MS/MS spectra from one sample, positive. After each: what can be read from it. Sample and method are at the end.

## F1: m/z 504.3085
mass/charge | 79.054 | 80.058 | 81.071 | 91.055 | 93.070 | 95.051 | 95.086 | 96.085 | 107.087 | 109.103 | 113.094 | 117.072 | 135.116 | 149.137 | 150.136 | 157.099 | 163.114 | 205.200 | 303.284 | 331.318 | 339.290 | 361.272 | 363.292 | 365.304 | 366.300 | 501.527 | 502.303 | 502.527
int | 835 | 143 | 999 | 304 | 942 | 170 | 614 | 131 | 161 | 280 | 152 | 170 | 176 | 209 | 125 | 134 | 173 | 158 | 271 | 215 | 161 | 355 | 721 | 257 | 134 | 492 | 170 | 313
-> Level 3: LPE 20:3 | C25H46NO7P | [M+H]+. Retention time: 525 s.
Assigned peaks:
79.054 C6H7+
81.071 C6H9+
91.055 C7H7+
93.070 C7H9+
95.086 C7H11+
107.087 C8H11+
109.103 C8H13+
117.072 C9H9+
135.116 C10H15+
163.114 C11H15O+
331.318 C20H43O3+ (loss of C5H4NO4P)
339.290 C21H39O3+ (loss of C4H8NO4P)
361.272 C23H37O3+ (loss of C2H10NO4P)
363.292 C23H39O3+ (loss of C2H8NO4P)
365.304 C23H41O3+ (loss of C2H6NO4P)
366.300 C22H40NO3+ (loss of C3H7O4P)

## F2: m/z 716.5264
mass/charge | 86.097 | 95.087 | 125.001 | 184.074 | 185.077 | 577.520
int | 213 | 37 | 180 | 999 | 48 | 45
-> The ion is C39H75NO8P+. Likely class: Glycerophospholipids. Retention time: 528 s.
Assigned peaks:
86.097 C5H12N+
577.520 C37H69O4+ (loss of C2H6NO4P)

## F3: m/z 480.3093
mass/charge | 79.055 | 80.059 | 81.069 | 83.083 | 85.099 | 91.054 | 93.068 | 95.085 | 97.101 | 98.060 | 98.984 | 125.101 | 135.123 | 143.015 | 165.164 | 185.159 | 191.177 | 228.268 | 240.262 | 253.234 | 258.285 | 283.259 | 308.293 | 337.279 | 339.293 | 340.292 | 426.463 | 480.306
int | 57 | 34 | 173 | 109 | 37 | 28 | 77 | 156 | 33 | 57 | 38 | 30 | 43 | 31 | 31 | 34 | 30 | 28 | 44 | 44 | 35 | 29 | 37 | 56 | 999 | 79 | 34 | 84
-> Level 3: LPE 18:1 | C23H46NO7P | [M+H]+. Retention time: 520 s.
Assigned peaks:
79.055 C6H7+
81.069 C6H9+
95.085 C7H11+
98.060 C5H8NO+
339.293 C21H39O3+ (loss of C2H8NO4P)
480.306 C23H47NO7P+ precursor

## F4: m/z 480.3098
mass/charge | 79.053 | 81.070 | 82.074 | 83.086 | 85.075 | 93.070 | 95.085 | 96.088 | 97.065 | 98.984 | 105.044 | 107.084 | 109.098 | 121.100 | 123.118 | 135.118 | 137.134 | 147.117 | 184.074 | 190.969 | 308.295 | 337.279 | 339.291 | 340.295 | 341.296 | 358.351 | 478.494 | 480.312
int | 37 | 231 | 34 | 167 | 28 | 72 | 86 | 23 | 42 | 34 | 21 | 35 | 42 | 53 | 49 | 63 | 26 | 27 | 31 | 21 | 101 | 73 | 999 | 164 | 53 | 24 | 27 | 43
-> Fragments are those of a lysophosphatidylethanolamine. Mass fits LPE 18:1, C23H46NO7P, as [M+H]+. Retention time: 527 s.
Assigned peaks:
81.070 C6H9+
83.086 C6H11+
93.070 C7H9+
95.085 C7H11+
97.065 C6H9O+
121.100 C9H13+
123.118 C9H15+
135.118 C10H15+
308.295 C20H38NO+ (loss of C3H9O6P)
339.291 C21H39O3+ (loss of C2H8NO4P)
480.312 C23H47NO7P+ precursor

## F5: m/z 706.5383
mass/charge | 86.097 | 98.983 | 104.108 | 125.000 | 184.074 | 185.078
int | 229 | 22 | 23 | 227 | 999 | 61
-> Fragments are those of a phosphatidylcholine. Mass fits PC 30:0, C38H76NO8P, as [M+H]+. Sum composition; the individual chains are not resolved. Retention time: 523 s.
Assigned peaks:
86.097 C5H12N+

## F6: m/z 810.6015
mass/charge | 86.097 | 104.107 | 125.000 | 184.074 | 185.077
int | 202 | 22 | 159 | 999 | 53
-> Lipid: PC 38:4 (C46H84NO8P, [M+H]+). Sum composition; the individual chains are not resolved. Retention time: 521 s.
Assigned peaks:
86.097 C5H12N+

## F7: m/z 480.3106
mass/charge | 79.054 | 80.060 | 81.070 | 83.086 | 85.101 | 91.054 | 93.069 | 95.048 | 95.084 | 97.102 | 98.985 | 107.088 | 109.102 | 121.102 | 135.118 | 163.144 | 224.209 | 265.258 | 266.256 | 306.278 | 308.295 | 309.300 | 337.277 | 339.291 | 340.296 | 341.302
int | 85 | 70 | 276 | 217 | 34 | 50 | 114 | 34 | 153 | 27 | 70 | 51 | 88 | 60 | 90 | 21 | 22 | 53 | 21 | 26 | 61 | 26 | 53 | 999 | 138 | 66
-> Level 3: LPE 18:1 | C23H46NO7P | [M+H]+. Retention time: 524 s.
Assigned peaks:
79.054 C6H7+
81.070 C6H9+
83.086 C6H11+
91.054 C7H7+
93.069 C7H9+
95.084 C7H11+
98.985 H4O4P+
109.102 C8H13+
121.102 C9H13+
135.118 C10H15+
308.295 C20H38NO+ (loss of C3H9O6P)
337.277 C21H37O3+ (loss of C2H10NO4P)
339.291 C21H39O3+ (loss of C2H8NO4P)

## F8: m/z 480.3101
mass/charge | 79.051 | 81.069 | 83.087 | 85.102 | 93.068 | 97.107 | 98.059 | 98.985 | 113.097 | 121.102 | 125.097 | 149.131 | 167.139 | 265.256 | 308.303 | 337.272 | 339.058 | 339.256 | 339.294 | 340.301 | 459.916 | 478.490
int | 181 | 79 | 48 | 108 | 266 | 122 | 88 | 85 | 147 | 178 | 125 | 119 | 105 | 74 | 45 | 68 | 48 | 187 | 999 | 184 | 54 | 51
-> Lipid: LPE 18:1 (C23H46NO7P, [M+H]+). Retention time: 517 s.
Assigned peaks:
81.069 C6H9+
83.087 C6H11+
85.102 C6H13+
93.068 C7H9+
98.059 C5H8NO+
98.985 H4O4P+
113.097 C7H13O+
121.102 C9H13+
125.097 C8H13O+
149.131 C11H17+
265.256 C18H33O+
337.272 C21H37O3+ (loss of C2H10NO4P)
339.256 C20H35O4+ (loss of C3H12NO3P)

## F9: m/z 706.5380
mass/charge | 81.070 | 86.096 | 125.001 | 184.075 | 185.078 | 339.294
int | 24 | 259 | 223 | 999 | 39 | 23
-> [M+H]+ of PC 30:0, C38H76NO8P (rule-based lipid annotation). Only the total of carbons and double bonds is known. Retention time: 520 s.
Assigned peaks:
86.096 C5H12N+

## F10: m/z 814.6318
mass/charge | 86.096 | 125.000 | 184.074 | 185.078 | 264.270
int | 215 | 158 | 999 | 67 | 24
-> [M+H]+ of PC 38:2, C46H88NO8P (rule-based lipid annotation). Retention time: 494 s.
Assigned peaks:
86.096 C5H12N+

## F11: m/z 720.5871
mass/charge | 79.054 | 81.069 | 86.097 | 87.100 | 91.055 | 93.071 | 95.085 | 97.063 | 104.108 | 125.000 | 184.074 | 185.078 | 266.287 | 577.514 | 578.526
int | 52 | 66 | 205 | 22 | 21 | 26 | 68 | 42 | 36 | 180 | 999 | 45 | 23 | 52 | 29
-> [M+H]+ of PC O-32:0, C40H82NO7P (rule-based lipid annotation). Sum composition; the individual chains are not resolved. Retention time: 493 s.
Assigned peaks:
79.054 C6H7+
81.069 C6H9+
86.097 C5H12N+
95.085 C7H11+
97.063 C6H9O+

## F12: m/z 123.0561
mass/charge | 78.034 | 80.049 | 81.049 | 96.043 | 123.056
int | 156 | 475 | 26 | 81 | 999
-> Best structure, with high confidence: Nicotinamide, NC(=O)c1cccnc1 (C6H6N2O, [M+H]+). Likely class: Pyridines and derivatives. Retention time: 587 s.
Assigned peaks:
78.034 C5H4N+ (loss of CH3NO)
80.049 C5H6N+ (loss of HNCO)
96.043 C5H6NO+ (loss of HCN)
123.056 C6H7N2O+ precursor
Ranked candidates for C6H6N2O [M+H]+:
Nicotinamide, NC(=O)c1cccnc1, p=0.90
other, p=0.10

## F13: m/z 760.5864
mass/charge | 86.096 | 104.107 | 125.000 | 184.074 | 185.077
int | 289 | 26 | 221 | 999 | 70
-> Fragments are those of a phosphatidylcholine. Mass fits PC 34:1, C42H82NO8P, as [M+H]+. Only the total of carbons and double bonds is known. Retention time: 509 s.
Assigned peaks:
86.096 C5H12N+

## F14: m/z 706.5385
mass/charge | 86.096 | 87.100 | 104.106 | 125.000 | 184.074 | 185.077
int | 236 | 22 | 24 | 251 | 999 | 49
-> PC 30:0, C38H76NO8P, [M+H]+; phosphatidylcholine by its class-specific fragments. Retention time: 525 s.
Assigned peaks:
86.096 C5H12N+

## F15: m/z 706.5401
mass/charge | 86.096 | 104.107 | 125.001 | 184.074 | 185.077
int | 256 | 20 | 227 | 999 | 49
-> phosphatidylcholine; PC 30:0; C38H76NO8P; [M+H]+. Sum composition; the individual chains are not resolved. Retention time: 529 s.
Assigned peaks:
86.096 C5H12N+

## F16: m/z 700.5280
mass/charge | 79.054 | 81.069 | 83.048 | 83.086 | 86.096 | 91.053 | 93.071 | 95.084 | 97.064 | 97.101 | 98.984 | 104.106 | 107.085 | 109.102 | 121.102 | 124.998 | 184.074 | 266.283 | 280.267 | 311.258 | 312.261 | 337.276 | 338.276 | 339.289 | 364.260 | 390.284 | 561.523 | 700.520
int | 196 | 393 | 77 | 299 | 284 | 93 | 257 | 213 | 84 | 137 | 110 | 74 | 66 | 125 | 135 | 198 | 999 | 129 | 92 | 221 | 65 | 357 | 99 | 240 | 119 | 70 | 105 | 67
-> Best ion formula, uncertain: C39H75NO7P+. Likely class: Glycerophospholipids. Retention time: 513 s.
Assigned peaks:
79.054 C6H7+
81.069 C6H9+
83.048 C5H7O+
83.086 C6H11+
86.096 C5H12N+
91.053 C7H7+
93.071 C7H9+
95.084 C7H11+
97.064 C6H9O+
97.101 C7H13+
98.984 H4O4P+
104.106 C5H14NO+
107.085 C8H11+
109.102 C8H13+
121.102 C9H13+
266.283 C18H36N+
280.267 C18H34NO+
311.258 C19H35O3+
337.276 C21H37O3+
339.289 C21H39O3+
700.520 C39H75NO7P+ precursor

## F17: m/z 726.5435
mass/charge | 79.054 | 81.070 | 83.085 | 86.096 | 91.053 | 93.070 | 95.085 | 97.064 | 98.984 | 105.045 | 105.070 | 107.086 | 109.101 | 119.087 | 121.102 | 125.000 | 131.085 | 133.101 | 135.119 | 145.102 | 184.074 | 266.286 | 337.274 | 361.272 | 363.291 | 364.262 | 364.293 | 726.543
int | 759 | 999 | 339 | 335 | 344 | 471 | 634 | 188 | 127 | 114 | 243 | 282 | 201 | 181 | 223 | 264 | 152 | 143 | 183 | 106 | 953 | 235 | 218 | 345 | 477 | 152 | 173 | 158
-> The ion is C39H78NNaO7P+. Likely class: Glycerophospholipids. This ion alone may not settle the call. Retention time: 514 s.
Assigned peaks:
81.070 C6H9+
83.085 C6H11+
86.096 C5H12N+
93.070 C7H9+
105.070 C8H9+
107.086 C8H11+
119.087 C9H11+
121.102 C9H13+
135.119 C10H15+
145.102 C11H13+
266.286 C18H36N+
726.543 C39H78NNaO7P+ precursor

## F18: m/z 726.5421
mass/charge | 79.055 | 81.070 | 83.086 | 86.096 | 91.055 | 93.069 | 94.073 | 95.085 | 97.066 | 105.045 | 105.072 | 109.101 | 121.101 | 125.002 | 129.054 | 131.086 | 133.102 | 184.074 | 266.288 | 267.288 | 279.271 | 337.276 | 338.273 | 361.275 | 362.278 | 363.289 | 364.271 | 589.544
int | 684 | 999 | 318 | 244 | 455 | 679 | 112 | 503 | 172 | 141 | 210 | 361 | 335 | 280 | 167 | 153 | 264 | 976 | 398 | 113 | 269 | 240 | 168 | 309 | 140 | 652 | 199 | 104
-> Precursor ion composition C41H77NO7P+; no structure assigned. Retention time: 503 s.
Assigned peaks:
79.055 C6H7+
81.070 C6H9+
83.086 C6H11+
86.096 C5H12N+
91.055 C7H7+
93.069 C7H9+
95.085 C7H11+
97.066 C6H9O+
109.101 C8H13+
121.101 C9H13+
129.054 C6H9O3+
131.086 C10H11+
133.102 C10H13+
279.271 C19H35O+
337.276 C21H37O3+
361.275 C23H37O3+
363.289 C23H39O3+

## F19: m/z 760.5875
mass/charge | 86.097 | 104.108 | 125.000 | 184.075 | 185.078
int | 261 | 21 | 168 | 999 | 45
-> Level 3: PC 34:1 | C42H82NO8P | [M+H]+. Sum composition; the individual chains are not resolved. Retention time: 546 s.
Assigned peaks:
86.097 C5H12N+

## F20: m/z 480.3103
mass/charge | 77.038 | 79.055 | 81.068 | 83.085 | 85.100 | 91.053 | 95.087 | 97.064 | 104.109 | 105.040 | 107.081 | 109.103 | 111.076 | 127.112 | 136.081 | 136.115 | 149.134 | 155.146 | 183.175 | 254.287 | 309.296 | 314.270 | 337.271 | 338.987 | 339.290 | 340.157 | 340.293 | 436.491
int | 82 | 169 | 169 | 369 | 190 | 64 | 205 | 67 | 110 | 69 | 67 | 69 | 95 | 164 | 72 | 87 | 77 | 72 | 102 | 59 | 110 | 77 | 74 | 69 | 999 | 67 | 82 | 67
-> lysophosphatidylethanolamine; LPE 18:1; C23H46NO7P; [M+H]+. Double-bond position and branching are not determined. Retention time: 519 s.
Assigned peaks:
77.038 C6H5+
79.055 C6H7+
83.085 C6H11+
85.100 C6H13+
91.053 C7H7+
95.087 C7H11+
97.064 C6H9O+
109.103 C8H13+
127.112 C8H15O+
149.134 C11H17+
183.175 C12H23O+
254.287 C17H36N+
314.270 C18H36NO3+ (loss of C5H11O4P)
337.271 C21H37O3+ (loss of C2H10NO4P)
339.290 C21H39O3+ (loss of C2H8NO4P)

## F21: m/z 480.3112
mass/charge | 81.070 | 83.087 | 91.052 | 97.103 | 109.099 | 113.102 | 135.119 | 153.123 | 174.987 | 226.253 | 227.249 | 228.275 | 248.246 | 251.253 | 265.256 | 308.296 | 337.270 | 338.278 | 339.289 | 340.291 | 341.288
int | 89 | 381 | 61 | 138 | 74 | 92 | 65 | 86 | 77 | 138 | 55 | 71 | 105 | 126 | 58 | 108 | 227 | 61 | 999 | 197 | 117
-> Level 3: LPE 18:1 | C23H46NO7P | [M+H]+. Double-bond position and branching are not determined. Retention time: 516 s.
Assigned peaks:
81.070 C6H9+
83.087 C6H11+
226.253 C15H32N+
265.256 C18H33O+
308.296 C20H38NO+ (loss of C3H9O6P)
339.289 C21H39O3+ (loss of C2H8NO4P)

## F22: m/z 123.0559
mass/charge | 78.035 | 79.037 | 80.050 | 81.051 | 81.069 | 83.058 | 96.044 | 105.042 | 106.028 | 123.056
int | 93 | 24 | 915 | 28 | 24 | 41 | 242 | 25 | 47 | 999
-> Best structure, with high confidence: Nicotinamide, NC(=O)c1cccnc1 (C6H6N2O, [M+H]+). Likely class: Pyridines and derivatives. Retention time: 573 s.
Assigned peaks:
78.035 C5H4N+ (loss of CH3NO)
80.050 C5H6N+ (loss of HNCO)
96.044 C5H6NO+ (loss of HCN)
106.028 C6H4NO+ (loss of NH3)
123.056 C6H7N2O+ precursor
Ranked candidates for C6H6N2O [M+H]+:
Nicotinamide, NC(=O)c1cccnc1, p=0.90
other, p=0.10

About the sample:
Source: Mus musculus
Mass spectrometer: maXis
Dataset: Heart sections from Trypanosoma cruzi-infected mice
